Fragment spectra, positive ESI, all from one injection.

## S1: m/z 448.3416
strong (>30%): 430.3310 [C27H44NO3+ (loss of H2O)] 448.3429 [precursor]
medium (5-30%): 428.3109 431.3340
ID: The ion is C27H46NO4+. It comes off at 3.5 min.

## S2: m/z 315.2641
strong (>30%): 149.0586 [C9H9O2+] 212.2007 [C13H26NO+]
medium (5-30%): 105.0346 150.0631 213.2048
weak (<5%): 315.2618 [precursor]
ID: The ion is C17H35N2O3+. It comes off at 3.9 min.
Ranked candidates for C17H34N2O3 [M+H]+: 2-[3-(decanoylamino)propyl-dimethylazaniumyl]acetate, CCCCCCCCCC(=O)NCCC[N+](C)(C)CC(=O)[O-]: 53%; something else: 47%

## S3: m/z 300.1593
strong (>30%): 169.0647 [C12H9O+] 215.0716 300.1588 [precursor]
medium (5-30%): 81.0718 107.0823 112.0764 [C6H10NO+] 113.0802 127.0733 138.0913 [C8H12NO+] 141.0689 [C11H9+] 142.0782 [C11H10+•] 145.0186 145.0652 [C10H9O+] 149.0611 153.0891 164.1035 165.0225 170.0702 187.0770 197.0608 242.0927 [C15H14O3+•] 298.0883
ID: The ion is C18H22NO3+. It comes off at 4.1 min.
Ranked candidates: C[N+]1(C)CCC23c4c5ccc(O)c4OC2C(O)C=CC3C1C5 as [M]+: 14%; 4-[(cyclopentylamino)-phenylmethyl]benzene-1,2,3-triol, Oc1ccc(C(NC2CCCC2)c2ccccc2)c(O)c1O as [M+H]+: 4%; something else: 82%

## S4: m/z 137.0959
strong (>30%): 137.0948 [precursor]
medium (5-30%): 81.0339 [C5H5O+ (loss of C4H8)] 81.0721 95.0568 109.0638 [C7H9O+ (loss of C2H4)] 109.1004 [C8H13+ (loss of CO)] 119.0845 [C9H11+ (loss of H2O)]
weak (<5%): 95.0861 [C7H11+ (loss of C2H2O)]
ID: The ion is C9H13O+. It comes off at 4.2 min.

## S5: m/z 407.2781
strong (>30%): 213.1644 [C16H21+] 353.2458 [C24H33O2+ (loss of 3 H2O)] 371.2585 [C24H35O3+ (loss of 2 H2O)] 407.2738 [precursor]
medium (5-30%): 107.0868 150.0610 169.1013 [C13H13+] 171.1152 197.1283 209.1161 [C12H17O3+] 243.1395 307.2481 [C16H35O5+] 308.2511 335.2308 351.2257 369.2471 370.2426 387.2543 389.2671 [C24H37O4+ (loss of H2O)] 390.2759 [C24H38O4+•] 405.2242 405.2653
ID: The ion is C24H39O5+. It comes off at 4.2 min.

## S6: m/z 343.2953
strong (>30%): 240.2319 [C15H30NO+]
medium (5-30%): 241.2352 343.2957 [precursor]
ID: The ion is C19H39N2O3+. It comes off at 4.5 min.

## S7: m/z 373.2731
strong (>30%): 355.2627 [C24H35O2+ (loss of H2O)] 356.2643 373.2744 [precursor]
medium (5-30%): 105.0661 109.1024 133.0991 145.0992 147.0823 149.0613 159.1125 183.1162 [C14H15+] 185.1322 [C14H17+] 213.1615 237.1645 239.1801 [C18H23+] 245.1494 254.2017 255.1774 255.2066 337.2516 [C24H33O+ (loss of 2 H2O)] 371.1798 371.2200
ID: The ion is C24H37O3+. It comes off at 4.5 min.

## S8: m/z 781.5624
strong (>30%): 309.2570 [C23H33+] 355.2639 [C24H35O2+] 373.2737 [C24H37O3+] 391.2838 [C24H39O4+]
medium (5-30%): 145.1032 310.2615 337.2540 356.2653 374.2746 392.2889
weak (<5%): 199.1481 [C15H19+]
ID: The ion is C48H77O8+. Class: Steroids and steroid derivatives. It comes off at 4.9 min.

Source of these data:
Source: Homo sapiens
Instrument: maXis
Material: feces
Data set: Danone fermentation study
Repository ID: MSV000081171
